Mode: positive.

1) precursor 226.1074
strong (>30%): 126.0550 [C6H8NO2+ (C5H8O2 lost)] 226.1071 [C11H16NO4+ (precursor)]
medium (5-30%): 55.0550 [C4H7+ (C7H9NO4 lost)] 83.0496 [C5H7O+ (C6H9NO3 lost)] 101.0601 [C5H9O2+ (C6H7NO2 lost)]
weak (<5%): 59.0499 82.0657 84.0448 84.0813 [C5H10N+ (C6H6O4 lost)] 86.0970 127.0589 180.1136 191.2316 207.0764 208.9438
What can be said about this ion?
Ion C11H16NO4+, likely [M+H]+ of C11H15NO4; structure open. RT 82 s.
Possible structures for C11H15NO4 [M+H]+ (probability): 0.17 5-(3-hydroxy-2-methyl-4-oxo-1-pyridinyl)pentanoic acid, Cc1c(O)c(=O)ccn1CCCCC(=O)O; 0.06 Cc1cc(O)cc(=O)n1CCCCC(=O)O (in silico); 0.77 not listed

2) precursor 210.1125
strong (>30%): 110.0603 [C6H8NO+ (C5H8O2 lost)] 164.1067 [C10H14NO+ (CH2O2 lost)] 210.1122 [C11H16NO3+ (precursor)]
medium (5-30%): 55.0551 [C4H7+ (C7H9NO3 lost)] 69.0704 [C5H9+ (C6H7NO3 lost)] 80.0500 [C5H6N+ (C6H10O3 lost)] 82.0657 [C5H8N+ (C6H8O3 lost)] 83.0500 [C5H7O+ (C6H9NO2 lost)] 84.0814 [C5H10N+ (C6H6O3 lost)] 86.0970 [C5H12N+ (C6H4O3 lost)] 94.0653 [C6H8N+ (C5H8O3 lost)] 100.0760 [C5H10NO+ (C6H6O2 lost)] 101.0603 [C5H9O2+ (C6H7NO lost)] 120.0809 [C8H10N+ (C3H6O3 lost)] 140.1074 [C8H14NO+ (C3H2O2 lost)] 148.1122 [C10H14N+ (CH2O3 lost)] 149.0963 [C10H13O+ (CH3NO2 lost)] 163.0578 168.1014 [C9H14NO2+ (C2H2O lost)] 182.1173 [C10H16NO2+ (CO lost)] 186.9652 192.1020 [C11H14NO2+ (H2O lost)]
What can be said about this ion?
Composition C11H16NO3+; not identified further. RT 126 s.

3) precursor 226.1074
strong (>30%): 101.0601 [C5H9O2+ (C6H7NO2 lost)] 126.0550 [C6H8NO2+ (C5H8O2 lost)] 226.1072 [C11H16NO4+ (precursor)]
medium (5-30%): 55.0550 [C4H7+ (C7H9NO4 lost)] 70.0658 [C4H8N+ (C7H8O4 lost)] 82.0656 [C5H8N+ (C6H8O4 lost)] 83.0498 [C5H7O+ (C6H9NO3 lost)] 84.0814 [C5H10N+ (C6H6O4 lost)] 86.0971 [C5H12N+ (C6H4O4 lost)] 110.0713 124.1117 [C8H14N+ (C3H2O4 lost)] 208.0963 [C11H14NO3+ (H2O lost)]
weak (<5%): 68.0502 114.0552 [C5H8NO2+ (C6H8O2 lost)] 116.0706 [C5H10NO2+ (C6H6O2 lost)] 130.0860 [C6H12NO2+ (C5H4O2 lost)] 152.1074 [C9H14NO+ (C2H2O3 lost)] 166.0864 [C9H12NO2+ (C2H4O2 lost)] 167.9225 180.1006 181.1333 207.1482
What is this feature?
Ion C11H16NO4+, likely [M+H]+ of C11H15NO4; structure open. RT 145 s.

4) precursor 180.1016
strong (>30%): 180.1018 [C10H14NO2+ (precursor)]
medium (5-30%): 120.0810 [C8H10N+ (C2H4O2 lost)] 121.0890 [C8H11N+•] 138.0914 [C8H12NO+ (C2H2O lost)]
weak (<5%): 55.0550 [C4H7+ (C6H7NO2 lost)] 56.9654 80.0500 [C5H6N+ (C5H8O2 lost)] 91.0550 [C7H7+ (C3H7NO2 lost)] 93.0704 [C7H9+ (C3H5NO2 lost)] 95.0857 [C7H11+ (C3H3NO2 lost)] 101.0599 [C5H9O2+ (C5H5N lost)] 105.0705 [C8H9+ (C2H5NO2 lost)] 110.0966 [C7H12N+ (C3H2O2 lost)] 111.0443 [C6H7O2+ (C4H7N lost)] 134.0963 [C9H12N+ (CH2O2 lost)] 136.1120 [C9H14N+ (CO2 lost)] 137.0595 [C8H9O2+ (C2H5N lost)] 137.0963 [C9H13O+ (HNCO lost)] 150.0909 [C9H12NO+ (CH2O lost)] 152.1067 [C9H14NO+ (CO lost)] 162.0907 [C10H12NO+ (H2O lost)] 174.9855
Best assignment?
Composition C10H14NO2+; not identified further. RT 205 s.

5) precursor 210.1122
strong (>30%): 164.1069 [C10H14NO+ (CH2O2 lost)]
medium (5-30%): 82.0658 [C5H8N+ (C6H8O3 lost)] 101.0600 [C5H9O2+ (C6H7NO lost)] 110.0605 [C6H8NO+ (C5H8O2 lost)] 120.0810 [C8H10N+ (C3H6O3 lost)] 136.1121 [C9H14N+ (C2H2O3 lost)] 148.1116 [C10H14N+ (CH2O3 lost)] 150.0912 [C9H12NO+ (C2H4O2 lost)] 182.1178 [C10H16NO2+ (CO lost)] 186.0437 210.1117 [C11H16NO3+ (precursor)]
weak (<5%): 53.9085 55.0552 56.9654 81.0703 84.0814 [C5H10N+ (C6H6O3 lost)] 149.0587 165.1107 167.0704 [C9H11O3+ (C2H5N lost)] 192.1021
What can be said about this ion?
Composition C11H16NO3+; not identified further. RT 216 s.

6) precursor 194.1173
strong (>30%): 135.0441 [C8H7O2+ (C3H9N lost)] 194.1173 [C11H16NO2+ (precursor)]
medium (5-30%): 58.0659 [C3H8N+ (C8H8O2 lost)]
weak (<5%): 52.9917 55.0550 56.9826 62.9196 74.9244 81.0706 [C6H9+ (C5H7NO2 lost)] 83.0497 93.0698 [C7H9+ (C4H7NO2 lost)] 94.0655 [C6H8N+ (C5H8O2 lost)] 107.0495 [C7H7O+ (C4H9NO lost)] 116.9679 133.1009 [C10H13+ (CH3NO2 lost)] 135.1166 [C10H15+ (CHNO2 lost)] 136.0472 147.1156 175.1480 177.8773
Which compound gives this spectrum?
Composition C11H16NO2+; not identified further. RT 255 s.
Possible structures for C11H16NO2 [M]+ (probability): 0.30 (4-carboxyphenyl)methyl-trimethylazanium, C[N+](C)(C)Cc1ccc(C(=O)O)cc1; 0.70 not listed

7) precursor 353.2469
strong (>30%): 335.2365 [C24H31O+ (H2O lost)] 353.2487 [C24H33O2+ (precursor)]
medium (5-30%): 81.0707 [C6H9+] 95.0859 [C7H11+] 107.0863 [C8H11+] 119.0861 [C9H11+] 121.1017 [C9H13+] 123.0810 [C8H11O+] 125.0961 [C8H13O+] 133.1017 [C10H13+] 145.1008 [C11H13+] 157.1013 [C12H13+ (C12H20O2 lost)] 159.1169 [C12H15+ (C12H18O2 lost)] 183.1175 [C14H15+ (C10H18O2 lost)] 185.1333 [C14H17+ (C10H16O2 lost)] 197.1334 [C15H17+ (C9H16O2 lost)] 199.1490 [C15H19+ (C9H14O2 lost)] 211.1481 [C16H19+ (C8H14O2 lost)] 225.1649 [C17H21+ (C7H12O2 lost)] 227.1444 317.2272 [C24H29+ (2 H2O lost)] 336.2396
What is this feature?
Composition C24H33O2+; not identified further. Likely class: Steroids and steroid derivatives. Possibly formed in the source. RT 291 s.

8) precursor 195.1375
strong (>30%): 81.0704 [C6H9+ (C6H10O2 lost)] 135.1168 [C10H15+ (C2H4O2 lost)] 177.1273 [C12H17O+ (H2O lost)]
medium (5-30%): 93.0703 [C7H9+ (C5H10O2 lost)] 95.0859 [C7H11+ (C5H8O2 lost)] 107.0859 [C8H11+ (C4H8O2 lost)] 121.1014 [C9H13+ (C3H6O2 lost)] 133.1011 [C10H13+ (C2H6O2 lost)] 135.0441 136.1200 149.1323 [C11H17+ (CH2O2 lost)] 159.1167 [C12H15+ (2 H2O lost)] 195.1379 [C12H19O2+ (precursor)]
weak (<5%): 55.0550 [C4H7+ (C8H12O2 lost)] 58.0659 67.0549 79.0548 101.0601 [C5H9O2+ (C7H10 lost)] 119.0858 121.0650 135.0812 136.0477
Which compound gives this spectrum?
Composition C12H19O2+; not identified further. RT 308 s.

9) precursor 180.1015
strong (>30%): 180.1018 [C10H14NO2+ (precursor)]
medium (5-30%): 120.0809 [C8H10N+ (C2H4O2 lost)] 121.0887 [C8H11N+•] 138.0913 [C8H12NO+ (C2H2O lost)] 162.0911 [C10H12NO+ (H2O lost)]
weak (<5%): 56.9655 67.0548 [C5H7+ (C5H7NO2 lost)] 81.0704 [C6H9+ (C4H5NO2 lost)] 93.0703 [C7H9+ (C3H5NO2 lost)] 95.0860 [C7H11+ (C3H3NO2 lost)] 107.0734 107.0859 [C8H11+ (C2H3NO2 lost)] 109.1013 [C8H13+ (C2HNO2 lost)] 110.0968 [C7H12N+ (C3H2O2 lost)] 119.0854 [C9H11+ (CH3NO2 lost)] 121.1014 [C9H13+ (CHNO2 lost)] 134.0964 [C9H12N+ (CH2O2 lost)] 136.1122 [C9H14N+ (CO2 lost)] 139.0945 140.0681 161.1326 163.1112
Annotation?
Composition C10H14NO2+; not identified further. RT 310 s.

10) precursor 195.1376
strong (>30%): 81.0704 [C6H9+ (C6H10O2 lost)] 93.0703 [C7H9+ (C5H10O2 lost)] 135.1168 [C10H15+ (C2H4O2 lost)] 177.1272 [C12H17O+ (H2O lost)]
medium (5-30%): 55.0550 [C4H7+ (C8H12O2 lost)] 58.0659 79.0548 [C6H7+ (C6H12O2 lost)] 95.0860 [C7H11+ (C5H8O2 lost)] 107.0858 [C8H11+ (C4H8O2 lost)] 113.9641 121.0650 [C8H9O+ (C4H10O lost)] 121.1015 [C9H13+ (C3H6O2 lost)] 131.9742 133.1010 [C10H13+ (C2H6O2 lost)] 135.0438 149.1323 [C11H17+ (CH2O2 lost)] 159.1164 [C12H15+ (2 H2O lost)] 195.1380 [C12H19O2+ (precursor)]
weak (<5%): 67.0549 [C5H7+ (C7H12O2 lost)] 95.0496 [C6H7O+ (C6H12O lost)] 136.0477 136.1203
Identity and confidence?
Ion C12H19O2+, likely [M+H]+ of C12H18O2; structure open. Likely class: Lactones. RT 344 s.

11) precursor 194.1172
strong (>30%): 135.0440 [C8H7O2+ (C3H9N lost)] 194.1173 [C11H16NO2+ (precursor)]
medium (5-30%): 58.0659 [C3H8N+ (C8H8O2 lost)] 81.0704 [C6H9+ (C5H7NO2 lost)] 116.9678 175.1480
weak (<5%): 56.9655 93.0704 95.0861 [C7H11+ (C4H5NO2 lost)] 105.0700 [C8H9+ (C3H7NO2 lost)] 107.0493 119.0851 133.1010 [C10H13+ (CH3NO2 lost)] 135.1165 [C10H15+ (CHNO2 lost)]
Which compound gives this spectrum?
Composition C11H16NO2+; not identified further. RT 348 s.
Possible structures for C11H16NO2 [M]+ (probability): 0.30 (4-carboxyphenyl)methyl-trimethylazanium, C[N+](C)(C)Cc1ccc(C(=O)O)cc1; 0.70 not listed

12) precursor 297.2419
strong (>30%): 81.0704 [C6H9+] 95.0860 [C7H11+] 109.1013 [C8H13+ (C10H20O3 lost)] 121.1013 [C9H13+ (C9H20O3 lost)] 261.2207 [C18H29O+ (2 H2O lost)] 279.2314 [C18H31O2+ (H2O lost)]
medium (5-30%): 67.0549 [C5H7+] 69.0705 [C5H9+] 79.0544 [C6H7+] 83.0860 [C6H11+] 93.0703 [C7H9+] 97.1015 [C7H13+] 107.0858 [C8H11+ (C10H22O3 lost)] 123.1170 [C9H15+ (C9H18O3 lost)] 133.1012 [C10H13+ (C8H20O3 lost)] 135.1167 [C10H15+ (C8H18O3 lost)] 147.1166 [C11H15+ (C7H18O3 lost)] 161.1321 [C12H17+ (C6H16O3 lost)] 173.1323 243.2106 [C18H27+ (3 H2O lost)] 280.2349 297.2431 [C18H33O3+ (precursor)]
Which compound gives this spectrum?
Composition C18H33O3+; not identified further. RT 372 s.

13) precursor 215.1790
strong (>30%): 215.1792 [C16H23+ (precursor)]
medium (5-30%): 84.9604 102.9709 105.0715 107.0858 [C8H11+ (C8H12 lost)] 119.0855 [C9H11+ (C7H12 lost)] 121.1017 [C9H13+ (C7H10 lost)] 133.1014 [C10H13+ (C6H10 lost)] 145.1014 [C11H13+ (C5H10 lost)] 157.0267 159.1170 [C12H15+ (C4H8 lost)] 173.1328 [C13H17+ (C3H6 lost)] 176.9390
Which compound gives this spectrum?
Composition C16H23+; not identified further. RT 386 s.

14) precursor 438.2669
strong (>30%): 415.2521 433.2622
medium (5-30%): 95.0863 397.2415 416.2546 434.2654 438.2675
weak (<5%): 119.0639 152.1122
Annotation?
No confident match or formula. RT 405 s.

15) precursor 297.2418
strong (>30%): 71.0862 [C5H11+] 81.0705 [C6H9+] 95.0858 [C7H11+] 99.0808 [C6H11O+ (C12H22O2 lost)] 147.1169 [C11H15+ (C7H18O3 lost)] 279.2308
medium (5-30%): 62.0607 67.0549 [C5H7+] 69.0706 [C5H9+] 83.0862 [C6H11+] 93.0702 [C7H9+] 107.0858 [C8H11+ (C10H22O3 lost)] 109.1015 [C8H13+ (C10H20O3 lost)] 121.1014 [C9H13+ (C9H20O3 lost)] 123.1171 [C9H15+ (C9H18O3 lost)] 135.1169 [C10H15+ (C8H18O3 lost)] 163.1118 [C11H15O+ (C7H18O2 lost)] 163.1480 [C12H19+ (C6H14O3 lost)] 165.1274 [C11H17O+ (C7H16O2 lost)] 243.2109 [C18H27+ (3 H2O lost)] 261.2214 [C18H29O+ (2 H2O lost)] 297.2415 [C18H33O3+ (precursor)]
Which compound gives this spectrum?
Composition C18H33O3+; not identified further. RT 407 s.

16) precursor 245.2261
strong (>30%): 105.0703 [C8H9+ (C10H20 lost)] 119.0858 [C9H11+ (C9H18 lost)] 133.1013 [C10H13+ (C8H16 lost)] 147.1166 [C11H15+ (C7H14 lost)] 161.1325 [C12H17+ (C6H12 lost)] 245.2262 [C18H29+ (precursor)]
medium (5-30%): 57.0706 [C4H9+ (C14H20 lost)] 67.0550 [C5H7+ (C13H22 lost)] 71.0862 [C5H11+ (C13H18 lost)] 79.0547 [C6H7+ (C12H22 lost)] 81.0704 [C6H9+ (C12H20 lost)] 91.0548 [C7H7+ (C11H22 lost)] 93.0705 [C7H9+ (C11H20 lost)] 95.0857 [C7H11+ (C11H18 lost)] 107.0858 [C8H11+ (C10H18 lost)] 109.1014 [C8H13+ (C10H16 lost)] 121.1017 [C9H13+ (C9H16 lost)] 135.1170 [C10H15+ (C8H14 lost)] 149.1326 [C11H17+ (C7H12 lost)] 163.1480 [C12H19+ (C6H10 lost)] 175.1484 [C13H19+ (C5H10 lost)] 189.1630
Annotation?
Composition C18H29+; not identified further. RT 428 s.

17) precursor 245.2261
strong (>30%): 133.1013 [C10H13+ (C8H16 lost)] 245.2262 [C18H29+ (precursor)]
medium (5-30%): 57.0707 [C4H9+ (C14H20 lost)] 67.0550 [C5H7+ (C13H22 lost)] 69.0706 [C5H9+ (C13H20 lost)] 81.0705 [C6H9+ (C12H20 lost)] 91.0547 [C7H7+ (C11H22 lost)] 93.0704 [C7H9+ (C11H20 lost)] 95.0858 [C7H11+ (C11H18 lost)] 105.0699 [C8H9+ (C10H20 lost)] 107.0858 [C8H11+ (C10H18 lost)] 109.1016 [C8H13+ (C10H16 lost)] 119.0856 [C9H11+ (C9H18 lost)] 121.1016 [C9H13+ (C9H16 lost)] 123.1168 [C9H15+ (C9H14 lost)] 135.1170 [C10H15+ (C8H14 lost)] 147.1169 [C11H15+ (C7H14 lost)] 149.1325 [C11H17+ (C7H12 lost)] 161.1323 [C12H17+ (C6H12 lost)] 163.1487 [C12H19+ (C6H10 lost)] 175.1479 [C13H19+ (C5H10 lost)] 189.1635 [C14H21+ (C4H8 lost)]
What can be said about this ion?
Composition C18H29+; not identified further. RT 470 s.

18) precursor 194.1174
strong (>30%): 135.0441 [C8H7O2+ (C3H9N lost)] 194.1175 [C11H16NO2+ (precursor)]
medium (5-30%): 58.0659 [C3H8N+ (C8H8O2 lost)] 175.1481
weak (<5%): 81.0702 93.0703 95.0859 [C7H11+ (C4H5NO2 lost)] 107.0494 [C7H7O+ (C4H9NO lost)] 109.1016 [C8H13+ (C3H3NO2 lost)] 111.0805 119.0855 [C9H11+ (C2H5NO2 lost)] 121.1016 133.1019 135.1169 136.0475 147.1173 149.1325 176.1520
Which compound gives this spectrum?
Composition C11H16NO2+; not identified further. RT 471 s.
Possible structures for C11H16NO2 [M]+ (probability): 0.30 (4-carboxyphenyl)methyl-trimethylazanium, C[N+](C)(C)Cc1ccc(C(=O)O)cc1; 0.70 not listed

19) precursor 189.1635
strong (>30%): 133.1008 [C10H13+ (C4H8 lost)] 189.1637 [C14H21+ (precursor)]
medium (5-30%): 57.0709 [C4H9+ (C10H12 lost)] 81.0705 [C6H9+ (C8H12 lost)] 91.0549 [C7H7+ (C7H14 lost)] 95.0860 [C7H11+ (C7H10 lost)] 101.9579 105.0706 [C8H9+ (C6H12 lost)] 107.0606 107.0856 [C8H11+ (C6H10 lost)] 119.0858 [C9H11+ (C5H10 lost)] 147.1170 [C11H15+ (C3H6 lost)] 148.0866 149.0231 161.1320 [C12H17+ (C2H4 lost)]
Identity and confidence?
Composition C14H21+; not identified further. RT 473 s.
Possible structures for C14H22O [M+H-H2O]+ (probability): 0.09 C=C(C)C1CCC2(C)CCC(O)C=C2C1; 0.03 CC1(O)CCC2C=CCC3C(C21)C3(C)C (in silico); 0.03 CC1=CC2(C=CC(C)O2)C(C(C)C)CC1; 0.85 not listed

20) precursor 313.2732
strong (>30%): 57.0707 [C4H9+] 67.0550 [C5H7+] 69.0706 [C5H9+] 71.0862 [C5H11+] 81.0705 [C6H9+] 83.0861 [C6H11+] 95.0860 [C7H11+] 97.1017 [C7H13+] 107.0858 [C8H11+] 109.1016 [C8H13+] 123.1171 [C9H15+ (C10H22O3 lost)] 141.1273 [C9H17O+ (C10H20O2 lost)] 245.2262 [C18H29+ (CH8O3 lost)] 263.2366 [C18H31O+ (CH6O2 lost)] 299.2580 [C18H35O3+ (CH2 lost)]
medium (5-30%): 55.0550 [C4H7+] 111.1172 [C8H15+] 121.1016 [C9H13+ (C10H24O3 lost)] 133.1015 [C10H13+ (C9H24O3 lost)] 161.1329 [C12H17+ (C7H20O3 lost)] 253.2524 [C17H33O+ (C2H4O2 lost)] 281.2472 [C18H33O2+ (CH4O lost)]
Best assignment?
Ion C19H37O3+, likely [M+H]+ of C19H36O3; structure open. RT 486 s.
Possible structures for C19H36O3 [M+H]+ (probability): 0.27 Methyl 10-oxooctadecanoate, CCCCCCCCC(=O)CCCCCCCCC(=O)OC; 0.73 not listed

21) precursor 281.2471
strong (>30%): 57.0707 [C4H9+] 67.0549 [C5H7+] 69.0706 [C5H9+] 71.0862 [C5H11+] 81.0704 [C6H9+] 83.0861 [C6H11+ (C12H22O2 lost)] 95.0859 [C7H11+ (C11H22O2 lost)] 97.1017 [C7H13+ (C11H20O2 lost)] 109.1015 [C8H13+ (C10H20O2 lost)] 123.1170 [C9H15+ (C9H18O2 lost)] 141.1274 [C9H17O+ (C9H16O lost)]
medium (5-30%): 55.0551 [C4H7+] 79.0548 [C6H7+] 91.0546 [C7H7+ (C11H26O2 lost)] 107.0858 [C8H11+ (C10H22O2 lost)] 111.1169 [C8H15+ (C10H18O2 lost)] 119.0857 [C9H11+ (C9H22O2 lost)] 121.1013 [C9H13+ (C9H20O2 lost)] 133.1014 [C10H13+ (C8H20O2 lost)] 135.1168 [C10H15+ (C8H18O2 lost)] 147.1167 [C11H15+ (C7H18O2 lost)] 245.2258 [C18H29+ (2 H2O lost)]
Identity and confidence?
Composition C18H33O2+; not identified further. Likely class: Fatty Acyls. RT 488 s.

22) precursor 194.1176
strong (>30%): 135.0443 [C8H7O2+ (C3H9N lost)] 194.1176 [C11H16NO2+ (precursor)]
medium (5-30%): 58.0659 [C3H8N+ (C8H8O2 lost)]
weak (<5%): 140.1311
Which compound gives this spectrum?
Ion C11H16NO2+, likely [M+H]+ of C11H15NO2; structure open. RT 501 s.
Possible structures for C11H15NO2 [M+H]+ (probability): 0.22 1,3-Benzodioxolylbutanamine, CCC(N)Cc1ccc2c(c1)OCO2; 0.06 3-[[ethyl(methyl)amino]methyl]benzoic acid, CCN(C)Cc1cccc(C(=O)O)c1; 0.03 CNC(C)Cc1cccc(C(=O)O)c1 (in silico); 0.69 not listed

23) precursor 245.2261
strong (>30%): 245.2264 [C18H29+ (precursor)]
medium (5-30%): 57.0707 [C4H9+ (C14H20 lost)] 67.0549 [C5H7+ (C13H22 lost)] 69.0705 [C5H9+ (C13H20 lost)] 81.0705 [C6H9+ (C12H20 lost)] 91.0548 [C7H7+ (C11H22 lost)] 93.0704 [C7H9+ (C11H20 lost)] 95.0860 [C7H11+ (C11H18 lost)] 105.0703 [C8H9+ (C10H20 lost)] 107.0857 [C8H11+ (C10H18 lost)] 109.1016 [C8H13+ (C10H16 lost)] 119.0856 [C9H11+ (C9H18 lost)] 121.1016 [C9H13+ (C9H16 lost)] 133.1014 [C10H13+ (C8H16 lost)] 135.1170 [C10H15+ (C8H14 lost)] 147.1168 [C11H15+ (C7H14 lost)] 149.1325 [C11H17+ (C7H12 lost)] 161.1327 [C12H17+ (C6H12 lost)] 163.1481 [C12H19+ (C6H10 lost)] 175.1480 [C13H19+ (C5H10 lost)] 189.1640 [C14H21+ (C4H8 lost)]
weak (<5%): 140.8217
Best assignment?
Composition C18H29+; not identified further. RT 529 s.

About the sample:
Species: Rattus norvegicus
Acquired on: Q Exactive
Material: feces
Strain: Sprague Dawley
Method: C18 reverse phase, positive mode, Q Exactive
Time: time point 1
Extract: methanol-water methanol-water (1:1)
Latitude and longitude as deposited: 42.06 N, 87.67 W
Treatment: control diet
Data set: ONR Primary - Stool and Plasma
Keywords: ONR, GNPS, Metabolomics, Rat, Feces, Blood
